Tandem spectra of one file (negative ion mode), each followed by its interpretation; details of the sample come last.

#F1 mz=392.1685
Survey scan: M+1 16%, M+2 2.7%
54.033 4
59.013 11
72.048 2
88.041 6 C3H6NO2-
89.022 8
100.038 17
101.024 4 C4H5O3-
119.037 6
127.085 10
171.079 100 C7H11N2O3-
392.170 5 C15H26N3O9- (precursor)
Assignment: Ion C15H26N3O9-, likely [M-H]- of C15H27N3O9; structure open. Likely class: Organooxygen compounds. Observed at 365 s.
Ranked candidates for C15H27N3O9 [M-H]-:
- 0.09 CC(=O)NC1C(OC(C)C(N)C(=O)NC(C)C(=O)O)OC(CO)C(O)C1O (in silico)
- 0.05 CC(=O)NC1C(OC(C)C(NC(=O)C(C)N)C(=O)O)OC(CO)C(O)C1O (in silico)
- 0.86 not listed

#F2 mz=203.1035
58.031 6 C2H4NO- (loss of C6H11NO3)
61.988 100
74.023 9
86.063 6
97.046 3
118.049 3
119.049 3
139.086 3
141.105 3
143.084 3
Assignment: The ion is C8H15N2O4-. Likely class: Carboxylic acids and derivatives. Observed at 368 s.

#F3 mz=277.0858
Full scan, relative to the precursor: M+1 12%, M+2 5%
46.996 83
74.022 8
75.008 4
78.958 4
82.030 13 C4H4NO- (loss of C6H13NO4S)
84.048 6
86.025 4
100.044 6
109.044 4
111.055 4
112.042 4 C5H6NO2- (loss of C5H11NO3S)
123.058 6
127.042 4
128.036 100 C5H6NO3- (loss of C5H11NO2S)
148.043 95 C5H10NO2S- (loss of C5H7NO3)
149.067 8
167.083 38 C8H11N2O2- (loss of C2H6O3S)
171.051 4
171.064 4
197.074 16 C9H13N2OS- (loss of CH4O4)
211.075 6 C6H15N2O4S- (loss of C4H2O)
241.067 8 C10H13N2O3S- (loss of 2 H2O)
Assignment: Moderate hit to gamma-Glutamylmethionine, CSCCC(N=C(O)CCC(N)C(=O)O)C(=O)O; C10H18N2O5S as [M-H]-. The formula is firmer than the structure. (Carboxylic acids and derivatives). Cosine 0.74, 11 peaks. Observed at 369 s.

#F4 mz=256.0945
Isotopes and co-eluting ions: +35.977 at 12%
74.026 14 C2H4NO2- (loss of C6H15O4P)
78.958 100 O3P- (loss of C8H19NO3)
96.972 3
104.034 14
118.052 5 C4H8NO3- (loss of C4H11O3P)
152.996 7 C3H6O5P- (loss of C5H13NO)
171.004 3
182.062 9
Assignment: Ion C8H19NO6P-, likely [M-H]- of C8H20NO6P; structure open. Observed at 373 s.
Ranked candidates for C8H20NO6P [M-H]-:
- 0.12 CCCCNCC(O)C(O)COP(=O)(O)O (in silico)
- 0.03 Glycero-3-phosphocholine, C[N+](C)(C)CCOP(=O)([O-])OCC(O)CO
- 0.85 not listed

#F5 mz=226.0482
78.959 100 O3P- (loss of C6H13NO3)
96.972 10
152.994 7
171.002 3
Assignment: Ion C6H13NO6P-, likely [M-H]- of C6H14NO6P; structure open. Likely class: Glycerophospholipids. Observed at 374 s.

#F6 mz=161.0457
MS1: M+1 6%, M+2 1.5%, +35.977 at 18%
41.005 14
55.056 2
57.035 100 C3H5O- (loss of C3H4O4)
59.014 17 C2H3O2- (loss of C4H6O3)
99.047 7
101.024 3
Assignment: The ion is C6H9O5-. Observed at 374 s.

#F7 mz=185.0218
57.034 47 C3H5O- (loss of CH5O5P)
59.010 9
73.028 9
78.959 100 O3P- (loss of C4H10O3)
99.049 28
101.020 9
110.985 19 CH4O4P- (loss of C3H6O2)
Assignment: The ion is C4H10O6P-. Observed at 374 s.

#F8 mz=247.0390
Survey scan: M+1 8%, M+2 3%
41.999 31 CNO-
56.050 18 C3H6N- (loss of C5H5NO5S)
68.052 10 C4H6N- (loss of C4H5NO5S)
74.026 100 C2H4NO2- (loss of C6H7NO3S)
110.050 11
111.059 3
113.072 3
123.059 3
125.075 19
139.051 37 C6H7N2O2- (loss of C2H4O3S)
151.052 6 C7H7N2O2- (loss of CH4O3S)
157.060 9
169.067 3
183.042 5 C7H7N2O4- (loss of CH4OS)
Assignment: Ion C8H11N2O5S-, likely [M-H]- of C8H12N2O5S; structure open. Likely class: Carboxylic acids and derivatives. Observed at 378 s.

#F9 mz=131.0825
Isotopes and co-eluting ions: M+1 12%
41.002 4 C2HO- (loss of C3H10N2O)
41.999 100 CNO- (loss of C4H11NO)
44.011 2
58.030 7 C2H4NO- (loss of C3H7NO)
70.030 7 C3H4NO- (loss of C2H7NO)
72.011 14
74.018 2
97.012 2
113.033 4
114.014 4
114.020 2
Assignment: Ion C5H11N2O2-, likely [M-H]- of C5H12N2O2; structure open. Observed at 380 s.
Ranked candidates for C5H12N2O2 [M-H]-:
- 0.25 Ornithine, NCCCC(N)C(=O)O
- 0.75 not listed

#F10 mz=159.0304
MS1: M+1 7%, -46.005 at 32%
59.014 100 C2H3O2- (loss of C4H4O3)
99.012 23
99.922 12
111.007 12 C5H3O3- (loss of CH4O2)
116.929 23
Assignment: The ion is C6H7O5-. Observed at 380 s.

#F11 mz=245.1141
61.990 2
74.028 3
78.959 3
82.026 3
84.046 3
104.035 2
116.071 100 C5H10NO2- (loss of C5H7NO3)
127.087 4
128.034 41 C5H6NO3- (loss of C5H11NO2)
129.102 3
139.089 2
153.105 2
165.108 3
183.118 5
209.093 2
Assignment: The ion is C10H17N2O5-. Likely class: Carboxylic acids and derivatives. Observed at 381 s.

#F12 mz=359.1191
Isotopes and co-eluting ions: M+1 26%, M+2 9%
87.009 14 C3H3O3-
99.009 3
117.020 4 C4H5O4-
141.016 3
159.031 2
161.043 26
179.056 100 C6H11O6- (loss of C6H12O6)
180.069 2
272.089 4
Assignment: The ion is C12H23O12-. Likely class: Organooxygen compounds. Observed at 381 s.

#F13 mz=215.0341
71.013 2
78.959 100 O3P- (loss of C5H12O4)
79.962 4
85.034 3
87.009 13 C3H3O3- (loss of C2H9O4P)
99.008 4
140.009 9
141.018 5
153.998 2
Assignment: Ion C5H12O7P-, likely [M-H]- of C5H13O7P; structure open. Observed at 382 s.
Ranked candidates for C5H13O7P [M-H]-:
- 0.30 2-C-Methylerythritol 4-phosphate, CC(O)(CO)C(O)COP(=O)(O)O
- 0.08 1-hydroxy-pentane-3,4-diol-5-phosphate, O=P(O)(O)OCC(O)C(O)CCO
- 0.07 [2-hydroxy-3-(2-hydroxyethoxy)propyl] dihydrogen phosphate, O=P(O)(O)OCC(O)COCCO
- 0.05 2,3-dihydroxypropyl 2-hydroxyethyl hydrogen phosphate, O=P(O)(OCCO)OCC(O)CO
- 0.50 not listed

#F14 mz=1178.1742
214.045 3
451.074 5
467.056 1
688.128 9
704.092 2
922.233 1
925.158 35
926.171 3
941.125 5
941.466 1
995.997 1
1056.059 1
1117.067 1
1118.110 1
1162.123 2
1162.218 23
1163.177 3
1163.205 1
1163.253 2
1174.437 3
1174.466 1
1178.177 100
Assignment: Not annotated. Observed at 385 s.

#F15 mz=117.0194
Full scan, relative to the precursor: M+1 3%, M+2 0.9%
55.020 6 C3H3O- (loss of CH2O3)
73.030 100 C3H5O2- (loss of CO2)
99.923 2
Assignment: The ion is C4H5O4-. Observed at 388 s.

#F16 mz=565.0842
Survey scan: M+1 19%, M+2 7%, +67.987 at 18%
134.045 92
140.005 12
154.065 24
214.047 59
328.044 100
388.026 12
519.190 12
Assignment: Unknown. Observed at 390 s.

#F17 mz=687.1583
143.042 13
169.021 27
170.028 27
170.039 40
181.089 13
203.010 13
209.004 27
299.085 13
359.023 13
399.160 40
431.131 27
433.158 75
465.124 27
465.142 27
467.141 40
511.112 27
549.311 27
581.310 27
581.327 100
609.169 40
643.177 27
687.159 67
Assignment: Unassigned. Observed at 399 s.

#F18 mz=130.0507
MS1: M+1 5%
41.999 100 CNO- (loss of C4H8O2)
58.029 53 C2H4NO- (loss of C3H4O2)
59.012 5
88.040 15 C3H6NO2- (loss of C2H2O)
Assignment: The ion is C5H8NO3-. Likely class: Carboxylic acids and derivatives. Observed at 399 s.

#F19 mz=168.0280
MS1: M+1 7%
54.033 14 CH5NNa- (loss of C4H2O4)
72.006 29
78.958 29
100.040 100 C4H6NO2- (loss of CHNaO2)
121.941 29
122.023 14 C4H5NNaO2- (loss of CH2O2)
Assignment: The ion is C5H7NNaO4-. Likely class: Carboxylic acids and derivatives. Another ion of the same compound would help confirm this. Observed at 399 s.

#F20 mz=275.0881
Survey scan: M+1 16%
41.998 5 CNO-
58.030 5 C2H4NO-
59.014 5 C2H3O2-
73.039 7
74.027 45
84.046 23 C4H6NO- (loss of C6H9NO6)
97.042 5
98.025 89 C4H4NO2- (loss of C6H11NO5)
99.058 7
100.041 7 C4H6NO2- (loss of C6H9NO5)
102.057 100 C4H8NO2- (loss of C6H7NO5)
112.042 5 C5H6NO2- (loss of C5H9NO5)
115.051 47 C4H7N2O2- (loss of C6H8O5)
115.087 85 C5H11N2O- (loss of C5H4O6)
116.036 44 C4H6NO3- (loss of C6H9NO4)
124.039 9
127.090 10
128.037 98
146.046 57 C5H8NO4- (loss of C5H7NO3)
167.045 49 C7H7N2O3- (loss of C3H8O4)
197.058 9 C8H9N2O4- (loss of C2H6O3)
201.089 35 C8H13N2O4- (loss of C2H2O3)
Assignment: The ion is C10H15N2O7-. Likely class: Carboxylic acids and derivatives. Observed at 403 s.

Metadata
Organism: Homo sapiens
Instrument: ABI Sciex 6600 TripleTOF
Strain: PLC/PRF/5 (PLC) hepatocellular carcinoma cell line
Genotype: circLARP2 knockout
Material: Cultured cells
Sample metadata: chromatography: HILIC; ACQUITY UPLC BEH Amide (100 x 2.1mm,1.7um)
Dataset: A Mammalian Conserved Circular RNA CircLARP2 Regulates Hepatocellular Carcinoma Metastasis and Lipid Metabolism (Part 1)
